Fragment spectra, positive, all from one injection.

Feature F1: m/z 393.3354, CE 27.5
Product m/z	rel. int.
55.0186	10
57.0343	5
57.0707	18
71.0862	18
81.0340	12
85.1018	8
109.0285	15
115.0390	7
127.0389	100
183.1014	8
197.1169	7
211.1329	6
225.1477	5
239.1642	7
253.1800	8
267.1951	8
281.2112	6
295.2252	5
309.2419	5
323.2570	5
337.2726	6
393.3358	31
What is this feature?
The ion is C25H45O3+.
Annotated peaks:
393.3358 C25H45O3+ precursor
309.2419 C19H33O3+ (loss of C6H12)
281.2112 C17H29O3+ (loss of C8H16)
267.1951 C16H27O3+ (loss of C9H18)
253.1800 C15H25O3+ (loss of C10H20)
239.1642 C14H23O3+ (loss of C11H22)
211.1329 C12H19O3+ (loss of C13H26)
197.1169 C11H17O3+ (loss of C14H28)
183.1014 C10H15O3+
127.0389 C6H7O3+
115.0390 C5H7O3+
109.0285 C6H5O2+
85.1018 C6H13+
81.0340 C5H5O+
71.0862 C5H11+
57.0707 C4H9+
57.0343 C3H5O+
55.0186 C3H3O+

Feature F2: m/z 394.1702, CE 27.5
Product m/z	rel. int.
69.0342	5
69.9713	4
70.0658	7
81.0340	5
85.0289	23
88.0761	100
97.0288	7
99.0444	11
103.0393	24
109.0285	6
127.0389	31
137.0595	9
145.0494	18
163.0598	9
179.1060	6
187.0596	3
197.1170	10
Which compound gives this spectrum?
The ion is C16H28NO10+. Likely class: Saccharolipids.
Annotated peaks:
197.1170 C11H17O3+ (loss of C5H11NO7)
179.1060 C11H15O2+
163.0598 C6H11O5+
145.0494 C6H9O4+
137.0595 C8H9O2+
127.0389 C6H7O3+
109.0285 C6H5O2+
103.0393 C4H7O3+
99.0444 C5H7O2+
97.0288 C5H5O2+
88.0761 C4H10NO+
85.0289 C4H5O2+
81.0340 C5H5O+
70.0658 C4H8N+
69.0342 C4H5O+

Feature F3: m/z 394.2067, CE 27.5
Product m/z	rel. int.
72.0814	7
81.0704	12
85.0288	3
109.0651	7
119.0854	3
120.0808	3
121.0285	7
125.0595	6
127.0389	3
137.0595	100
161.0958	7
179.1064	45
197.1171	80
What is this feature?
The ion is C17H32NO9+.
Annotated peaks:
197.1171 C11H17O3+ (loss of C6H15NO6)
179.1064 C11H15O2+
161.0958 C11H13O+
137.0595 C8H9O2+
125.0595 C7H9O2+
121.0285 C7H5O2+
109.0651 C7H9O+
81.0704 C6H9+

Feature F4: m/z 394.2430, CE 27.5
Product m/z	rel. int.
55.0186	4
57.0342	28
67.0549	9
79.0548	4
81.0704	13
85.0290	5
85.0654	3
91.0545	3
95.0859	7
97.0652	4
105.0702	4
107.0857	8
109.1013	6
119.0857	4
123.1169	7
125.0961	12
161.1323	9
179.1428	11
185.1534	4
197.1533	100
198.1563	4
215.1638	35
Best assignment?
C18H36NO8+; most likely C18H32O8 as [M+NH4]+. No structure assigned.
Candidates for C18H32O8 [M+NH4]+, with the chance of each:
CCCCCC(CCC1CCC(=O)O1)OC1OC(CO)C(O)C(O)C1O (19%)
O=C1CCC(CCCCCCCCOC2OC(CO)C(O)C(O)C2O)O1 (12%)
O=C(O)CCCCCCCC=CCCOC1OC(CO)C(O)C(O)C1O (3%)
not listed (66%)
Annotated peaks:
215.1638 C12H23O3+ (loss of C6H13NO5)
197.1533 C12H21O2+ (loss of C6H15NO6)
185.1534 C11H21O2+
179.1428 C12H19O+
161.1323 C12H17+
125.0961 C8H13O+
123.1169 C9H15+
119.0857 C9H11+
109.1013 C8H13+
107.0857 C8H11+
105.0702 C8H9+
97.0652 C6H9O+
95.0859 C7H11+
85.0290 C4H5O2+
81.0704 C6H9+
79.0548 C6H7+
67.0549 C5H7+
57.0342 C3H5O+
55.0186 C3H3O+

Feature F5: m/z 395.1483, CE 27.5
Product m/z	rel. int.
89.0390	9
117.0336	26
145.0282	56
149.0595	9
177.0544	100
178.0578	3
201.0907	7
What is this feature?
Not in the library, but it fragments like curcumin (COc1cc(C=CC(=O)CC(=O)C=Cc2ccc(O)c(OC)c2)ccc1O) offset by +26.0157 = +C2H2. Likely C23H22O6, observed as [M+H]+. The link is tentative.
Annotated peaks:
201.0907 C13H13O2+ (loss of C10H10O4)
177.0544 C10H9O3+
149.0595 C9H9O2+
145.0282 C9H5O2+
117.0336 C8H5O+
89.0390 C7H5+

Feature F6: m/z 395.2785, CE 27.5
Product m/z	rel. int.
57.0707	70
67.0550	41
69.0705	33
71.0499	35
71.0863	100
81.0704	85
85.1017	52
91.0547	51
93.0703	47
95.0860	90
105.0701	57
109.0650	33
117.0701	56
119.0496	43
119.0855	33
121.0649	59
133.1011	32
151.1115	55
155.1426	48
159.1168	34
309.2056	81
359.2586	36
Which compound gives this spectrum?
The ion is C23H39O5+.
Annotated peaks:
359.2586 C23H35O3+ (loss of 2 H2O)
309.2056 C18H29O4+ (loss of C5H10O)
159.1168 C12H15+
155.1426 C10H19O+
151.1115 C10H15O+
133.1011 C10H13+
121.0649 C8H9O+
119.0855 C9H11+
119.0496 C8H7O+
117.0701 C9H9+
109.0650 C7H9O+
105.0701 C8H9+
95.0860 C7H11+
93.0703 C7H9+
91.0547 C7H7+
85.1017 C6H13+
81.0704 C6H9+
71.0863 C5H11+
71.0499 C4H7O+
69.0705 C5H9+
67.0550 C5H7+
57.0707 C4H9+

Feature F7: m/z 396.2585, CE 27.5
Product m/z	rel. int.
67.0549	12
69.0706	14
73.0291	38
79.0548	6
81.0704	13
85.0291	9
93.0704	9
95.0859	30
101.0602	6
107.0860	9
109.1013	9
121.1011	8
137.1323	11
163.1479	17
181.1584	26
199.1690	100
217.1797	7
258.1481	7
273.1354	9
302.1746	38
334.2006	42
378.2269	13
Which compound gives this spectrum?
C18H38NO8+; most likely C18H34O8 as [M+NH4]+. No structure assigned.
Annotated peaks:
217.1797 C12H25O3+ (loss of C6H13NO5)
199.1690 C12H23O2+ (loss of C6H15NO6)
181.1584 C12H21O+
163.1479 C12H19+
137.1323 C10H17+
121.1011 C9H13+
109.1013 C8H13+
107.0860 C8H11+
101.0602 C5H9O2+
95.0859 C7H11+
93.0704 C7H9+
85.0291 C4H5O2+
81.0704 C6H9+
79.0548 C6H7+
73.0291 C3H5O2+
69.0706 C5H9+
67.0549 C5H7+

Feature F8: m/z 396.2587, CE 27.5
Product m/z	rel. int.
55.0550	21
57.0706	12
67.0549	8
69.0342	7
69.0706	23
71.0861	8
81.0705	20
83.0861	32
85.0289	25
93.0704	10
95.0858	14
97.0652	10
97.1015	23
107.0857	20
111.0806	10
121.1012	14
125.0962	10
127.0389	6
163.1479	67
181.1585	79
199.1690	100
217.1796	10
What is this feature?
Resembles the [M+NH4]+ spectrum of *OCC1OC(OC2OC(CO)C(O)C(O)C2O)C(O)C(O)C1O with * = one 11:0 acyl chain (m/z 528.3015); the precursor differs by -C5H8O4. Formula C18H34O8, [M+NH4]+. The link is tentative.
Annotated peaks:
217.1796 C12H25O3+ (loss of C6H13NO5)
199.1690 C12H23O2+ (loss of C6H15NO6)
181.1585 C12H21O+
163.1479 C12H19+
127.0389 C6H7O3+
107.0857 C8H11+
95.0858 C7H11+
93.0704 C7H9+
85.0289 C4H5O2+
83.0861 C6H11+
81.0705 C6H9+
71.0861 C5H11+
69.0706 C5H9+
69.0342 C4H5O+
67.0549 C5H7+
57.0706 C4H9+
55.0550 C4H7+

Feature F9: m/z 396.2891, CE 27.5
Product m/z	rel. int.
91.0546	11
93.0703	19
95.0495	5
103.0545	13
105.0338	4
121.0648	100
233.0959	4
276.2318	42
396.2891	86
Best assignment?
The ion is C26H38NO2+.
Annotated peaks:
396.2891 C26H38NO2+ precursor
276.2318 C18H30NO+ (loss of C8H8O)
121.0648 C8H9O+
103.0545 C8H7+
95.0495 C6H7O+
93.0703 C7H9+
91.0546 C7H7+

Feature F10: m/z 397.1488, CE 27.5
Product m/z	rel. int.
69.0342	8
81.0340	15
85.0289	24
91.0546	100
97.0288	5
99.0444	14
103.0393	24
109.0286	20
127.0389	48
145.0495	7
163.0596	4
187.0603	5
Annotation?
The ion is C19H25O9+.
Candidates, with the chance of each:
CC(O)(CC(=O)O)CC(=O)OCC1OC(OCc2ccccc2)C(O)C(O)C1O as [M+H-H2O]+ (30%)
CC(=O)OCC1OC(OCc2ccccc2)C(O)C(OC(C)=O)C1OC(C)=O as [M+H]+ (12%)
not listed (58%)
Annotated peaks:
187.0603 C8H11O5+
145.0495 C6H9O4+
127.0389 C6H7O3+
109.0286 C6H5O2+
103.0393 C4H7O3+
99.0444 C5H7O2+
97.0288 C5H5O2+
91.0546 C7H7+
85.0289 C4H5O2+
81.0340 C5H5O+
69.0342 C4H5O+

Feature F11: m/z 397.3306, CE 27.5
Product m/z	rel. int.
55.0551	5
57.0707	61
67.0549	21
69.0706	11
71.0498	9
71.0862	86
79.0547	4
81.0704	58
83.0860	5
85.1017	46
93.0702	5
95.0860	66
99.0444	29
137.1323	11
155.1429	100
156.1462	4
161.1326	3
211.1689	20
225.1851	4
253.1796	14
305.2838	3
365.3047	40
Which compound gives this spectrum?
C24H45O4+; most likely C24H44O4 as [M+H]+. No structure assigned.
Annotated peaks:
365.3047 C23H41O3+ (loss of CH4O)
253.1796 C15H25O3+ (loss of C9H20O)
211.1689 C13H23O2+ (loss of C11H22O2)
155.1429 C10H19O+
137.1323 C10H17+
99.0444 C5H7O2+
95.0860 C7H11+
93.0702 C7H9+
85.1017 C6H13+
83.0860 C6H11+
81.0704 C6H9+
79.0547 C6H7+
71.0862 C5H11+
71.0498 C4H7O+
69.0706 C5H9+
67.0549 C5H7+
57.0707 C4H9+
55.0551 C4H7+

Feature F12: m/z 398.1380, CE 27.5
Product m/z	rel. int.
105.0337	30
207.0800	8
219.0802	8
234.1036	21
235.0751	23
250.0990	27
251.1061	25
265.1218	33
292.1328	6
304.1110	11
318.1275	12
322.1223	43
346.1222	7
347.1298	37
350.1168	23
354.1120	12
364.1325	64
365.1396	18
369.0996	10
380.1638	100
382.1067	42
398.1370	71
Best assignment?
No annotation.

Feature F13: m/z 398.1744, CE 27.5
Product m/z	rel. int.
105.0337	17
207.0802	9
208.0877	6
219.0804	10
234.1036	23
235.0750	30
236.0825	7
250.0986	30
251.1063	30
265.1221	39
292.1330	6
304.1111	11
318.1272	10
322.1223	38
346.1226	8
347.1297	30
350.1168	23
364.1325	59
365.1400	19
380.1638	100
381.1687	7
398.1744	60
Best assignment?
Best ion formula, uncertain: C26H24NO3+.
Annotated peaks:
398.1744 C26H24NO3+ precursor
380.1638 C26H22NO2+ (loss of H2O)
365.1400 C25H19NO2+•
364.1325 C25H18NO2+ (loss of CH6O)
350.1168 C24H16NO2+ (loss of C2H8O)
347.1297 C25H17NO+•
346.1226 C25H16NO+ (loss of CH8O2)
322.1223 C23H16NO+ (loss of C3H8O2)
318.1272 C24H16N+ (loss of C2H8O3)
292.1330 C19H18NO2+ (loss of C7H6O)
265.1221 C18H17O2+ (loss of C8H7NO)
251.1063 C17H15O2+ (loss of C9H9NO)
250.0986 C17H14O2+•
235.0750 C16H11O2+ (loss of C10H13NO)
234.1036 C17H14O+•
219.0804 C16H11O+ (loss of C10H13NO2)
207.0802 C15H11O+ (loss of C11H13NO2)
105.0337 C7H5O+

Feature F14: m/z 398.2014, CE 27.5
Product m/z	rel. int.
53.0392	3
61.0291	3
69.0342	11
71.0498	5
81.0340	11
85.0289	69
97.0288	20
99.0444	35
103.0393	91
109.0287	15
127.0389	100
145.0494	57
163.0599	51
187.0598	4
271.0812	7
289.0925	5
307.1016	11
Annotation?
C16H32NO10+; most likely C16H28O10 as [M+NH4]+. No structure assigned.
Candidates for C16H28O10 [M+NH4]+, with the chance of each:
CCC(C)OC1OC(COC(=O)CC(C)(O)CC(=O)O)C(O)C(O)C1O (in silico) (9%)
CCCCOC1OC(COC(=O)CC(C)(O)CC(=O)O)C(O)C(O)C1O (in silico) (4%)
CC(C)COC1OC(COC(=O)CC(C)(O)CC(=O)O)C(O)C(O)C1O (in silico) (3%)
not listed (84%)
Annotated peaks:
187.0598 C8H11O5+
163.0599 C6H11O5+
145.0494 C6H9O4+
127.0389 C6H7O3+
109.0287 C6H5O2+
103.0393 C4H7O3+
99.0444 C5H7O2+
97.0288 C5H5O2+
85.0289 C4H5O2+
81.0340 C5H5O+
71.0498 C4H7O+
69.0342 C4H5O+

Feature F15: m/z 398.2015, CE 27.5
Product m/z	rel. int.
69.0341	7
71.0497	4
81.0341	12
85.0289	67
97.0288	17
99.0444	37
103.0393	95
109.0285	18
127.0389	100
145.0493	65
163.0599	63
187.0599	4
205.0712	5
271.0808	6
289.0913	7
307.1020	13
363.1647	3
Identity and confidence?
C16H32NO10+; most likely C16H28O10 as [M+NH4]+. No structure assigned.
Candidates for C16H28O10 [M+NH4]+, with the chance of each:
CCC(C)OC1OC(COC(=O)CC(C)(O)CC(=O)O)C(O)C(O)C1O (in silico) (9%)
CCCCOC1OC(COC(=O)CC(C)(O)CC(=O)O)C(O)C(O)C1O (in silico) (4%)
CC(C)COC1OC(COC(=O)CC(C)(O)CC(=O)O)C(O)C(O)C1O (in silico) (3%)
not listed (84%)
Annotated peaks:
205.0712 C8H13O6+ (loss of C8H19NO4)
163.0599 C6H11O5+
145.0493 C6H9O4+
127.0389 C6H7O3+
109.0285 C6H5O2+
103.0393 C4H7O3+
99.0444 C5H7O2+
97.0288 C5H5O2+
85.0289 C4H5O2+
81.0341 C5H5O+
71.0497 C4H7O+
69.0341 C4H5O+

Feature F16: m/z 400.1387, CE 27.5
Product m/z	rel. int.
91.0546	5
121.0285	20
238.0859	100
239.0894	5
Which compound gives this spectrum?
Best ion formula, uncertain: C21H22NO7+.
Annotated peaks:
238.0859 C15H12NO2+ (loss of C6H10O5)
121.0285 C7H5O2+
91.0546 C7H7+

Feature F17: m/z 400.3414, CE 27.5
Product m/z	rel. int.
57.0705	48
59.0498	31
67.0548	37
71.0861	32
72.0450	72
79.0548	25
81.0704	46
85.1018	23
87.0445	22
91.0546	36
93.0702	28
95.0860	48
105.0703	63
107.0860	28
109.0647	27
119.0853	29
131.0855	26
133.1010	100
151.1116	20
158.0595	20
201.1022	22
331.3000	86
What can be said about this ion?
Best ion formula, uncertain: C23H46NO4+.
Annotated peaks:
151.1116 C10H15O+
133.1010 C10H13+
131.0855 C10H11+
119.0853 C9H11+
109.0647 C7H9O+
107.0860 C8H11+
105.0703 C8H9+
95.0860 C7H11+
93.0702 C7H9+
91.0546 C7H7+
87.0445 C4H7O2+
85.1018 C6H13+
81.0704 C6H9+
79.0548 C6H7+
72.0450 C3H6NO+
71.0861 C5H11+
67.0548 C5H7+
59.0498 C3H7O+
57.0705 C4H9+

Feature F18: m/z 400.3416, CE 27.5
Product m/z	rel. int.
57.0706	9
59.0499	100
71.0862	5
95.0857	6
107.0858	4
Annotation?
The ion is C23H46NO4+.
Annotated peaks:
107.0858 C8H11+
95.0857 C7H11+
71.0862 C5H11+
59.0499 C3H7O+
57.0706 C4H9+

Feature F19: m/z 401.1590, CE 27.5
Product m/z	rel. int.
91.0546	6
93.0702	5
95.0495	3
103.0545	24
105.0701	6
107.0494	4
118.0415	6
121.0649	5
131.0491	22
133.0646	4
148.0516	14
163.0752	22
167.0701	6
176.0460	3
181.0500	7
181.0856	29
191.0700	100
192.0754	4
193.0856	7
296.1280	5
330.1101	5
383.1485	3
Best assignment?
The ion is C22H25O7+.
Candidates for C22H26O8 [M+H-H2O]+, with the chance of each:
COc1cc(C(O)C(C)Oc2c(OC)cc(C=CC=O)cc2OC)cc(OC)c1O (29%)
syringaresinol, COc1cc(C2OCC3C(c4cc(OC)c(O)c(OC)c4)OCC23)cc(OC)c1O (5%)
not listed (66%)
Annotated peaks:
193.0856 C11H13O3+
191.0700 C11H11O3+
181.0856 C10H13O3+
181.0500 C9H9O4+
167.0701 C9H11O3+
163.0752 C10H11O2+
148.0516 C9H8O2+•
133.0646 C9H9O+
131.0491 C9H7O+
121.0649 C8H9O+
105.0701 C8H9+
103.0545 C8H7+
93.0702 C7H9+
91.0546 C7H7+

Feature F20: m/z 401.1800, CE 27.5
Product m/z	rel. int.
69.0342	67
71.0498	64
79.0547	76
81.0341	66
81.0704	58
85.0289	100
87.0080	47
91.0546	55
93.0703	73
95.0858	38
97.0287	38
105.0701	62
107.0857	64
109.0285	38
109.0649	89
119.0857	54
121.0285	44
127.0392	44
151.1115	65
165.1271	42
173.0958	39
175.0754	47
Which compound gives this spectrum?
C19H29O9+; most likely C19H28O9 as [M+H]+. No structure assigned.
Annotated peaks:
175.0754 C11H11O2+
173.0958 C12H13O+
165.1271 C11H17O+
151.1115 C10H15O+
127.0392 C6H7O3+
121.0285 C7H5O2+
119.0857 C9H11+
109.0649 C7H9O+
109.0285 C6H5O2+
107.0857 C8H11+
105.0701 C8H9+
97.0287 C5H5O2+
95.0858 C7H11+
93.0703 C7H9+
91.0546 C7H7+
87.0080 C3H3O3+
85.0289 C4H5O2+
81.0704 C6H9+
81.0341 C5H5O+
79.0547 C6H7+
71.0498 C4H7O+
69.0342 C4H5O+

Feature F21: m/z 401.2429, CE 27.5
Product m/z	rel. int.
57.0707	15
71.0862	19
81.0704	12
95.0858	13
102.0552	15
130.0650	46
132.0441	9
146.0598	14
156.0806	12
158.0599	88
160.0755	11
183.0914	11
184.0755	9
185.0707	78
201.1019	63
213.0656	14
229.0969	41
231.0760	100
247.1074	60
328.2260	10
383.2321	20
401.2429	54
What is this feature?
C23H33N2O4+; most likely C23H32N2O4 as [M+H]+. No structure assigned.
Annotated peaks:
401.2429 C23H33N2O4+ precursor
383.2321 C23H31N2O3+ (loss of H2O)
247.1074 C13H15N2O3+ (loss of C10H18O)
231.0760 C12H11N2O3+ (loss of C11H22O)
229.0969 C13H13N2O2+ (loss of C10H20O2)
213.0656 C12H9N2O2+ (loss of C11H24O2)
201.1019 C12H13N2O+
185.0707 C11H9N2O+
184.0755 C12H10NO+
183.0914 C12H11N2+
160.0755 C10H10NO+
158.0599 C10H8NO+
156.0806 C11H10N+
146.0598 C9H8NO+
132.0441 C8H6NO+
130.0650 C9H8N+
102.0552 C4H8NO2+
95.0858 C7H11+
81.0704 C6H9+
71.0862 C5H11+
57.0707 C4H9+

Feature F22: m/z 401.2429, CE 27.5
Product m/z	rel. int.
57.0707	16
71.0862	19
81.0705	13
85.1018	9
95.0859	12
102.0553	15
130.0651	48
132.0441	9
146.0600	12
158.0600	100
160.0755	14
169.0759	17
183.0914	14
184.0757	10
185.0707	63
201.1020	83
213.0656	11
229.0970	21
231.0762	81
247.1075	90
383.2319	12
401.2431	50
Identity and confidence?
C23H33N2O4+; most likely C23H32N2O4 as [M+H]+. No structure assigned.
Annotated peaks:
401.2431 C23H33N2O4+ precursor
383.2319 C23H31N2O3+ (loss of H2O)
247.1075 C13H15N2O3+ (loss of C10H18O)
231.0762 C12H11N2O3+ (loss of C11H22O)
229.0970 C13H13N2O2+ (loss of C10H20O2)
213.0656 C12H9N2O2+ (loss of C11H24O2)
201.1020 C12H13N2O+
185.0707 C11H9N2O+
184.0757 C12H10NO+
183.0914 C12H11N2+
169.0759 C11H9N2+
160.0755 C10H10NO+
158.0600 C10H8NO+
146.0600 C9H8NO+
132.0441 C8H6NO+
130.0651 C9H8N+
102.0553 C4H8NO2+
95.0859 C7H11+
85.1018 C6H13+
81.0705 C6H9+
71.0862 C5H11+
57.0707 C4H9+

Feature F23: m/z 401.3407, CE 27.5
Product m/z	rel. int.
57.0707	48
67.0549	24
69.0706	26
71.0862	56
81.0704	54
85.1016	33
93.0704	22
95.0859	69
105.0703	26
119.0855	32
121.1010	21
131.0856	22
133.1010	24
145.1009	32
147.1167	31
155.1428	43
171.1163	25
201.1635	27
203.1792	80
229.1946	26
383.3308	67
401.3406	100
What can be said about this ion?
The ion is C27H45O2+.
Annotated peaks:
401.3406 C27H45O2+ precursor
383.3308 C27H43O+ (loss of H2O)
229.1946 C17H25+ (loss of C10H20O2)
203.1792 C15H23+ (loss of C12H22O2)
201.1635 C15H21+
171.1163 C13H15+
155.1428 C10H19O+
147.1167 C11H15+
145.1009 C11H13+
133.1010 C10H13+
131.0856 C10H11+
121.1010 C9H13+
119.0855 C9H11+
105.0703 C8H9+
95.0859 C7H11+
93.0704 C7H9+
85.1016 C6H13+
81.0704 C6H9+
71.0862 C5H11+
69.0706 C5H9+
67.0549 C5H7+
57.0707 C4H9+

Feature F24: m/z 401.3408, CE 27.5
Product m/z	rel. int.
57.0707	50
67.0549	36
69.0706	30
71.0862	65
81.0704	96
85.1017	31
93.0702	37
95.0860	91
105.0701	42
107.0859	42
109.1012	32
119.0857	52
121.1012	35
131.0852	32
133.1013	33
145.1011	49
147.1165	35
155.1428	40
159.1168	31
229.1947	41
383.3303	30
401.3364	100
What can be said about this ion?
No annotation.

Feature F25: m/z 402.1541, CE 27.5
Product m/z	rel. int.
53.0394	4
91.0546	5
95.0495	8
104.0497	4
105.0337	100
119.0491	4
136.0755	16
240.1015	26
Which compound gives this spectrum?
Formula only (level 4): ion C21H24NO7+; adduct uncertain.
Annotated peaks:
240.1015 C15H14NO2+ (loss of C6H10O5)
136.0755 C8H10NO+
119.0491 C8H7O+
105.0337 C7H5O+
104.0497 C7H6N+
95.0495 C6H7O+
91.0546 C7H7+

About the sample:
Organism listed for the study: Houttuynia cordata
Instrument: Q Exactive
Data set: Reference metabolome of Houttuynia cordata, several tissues, redundant spectra removed
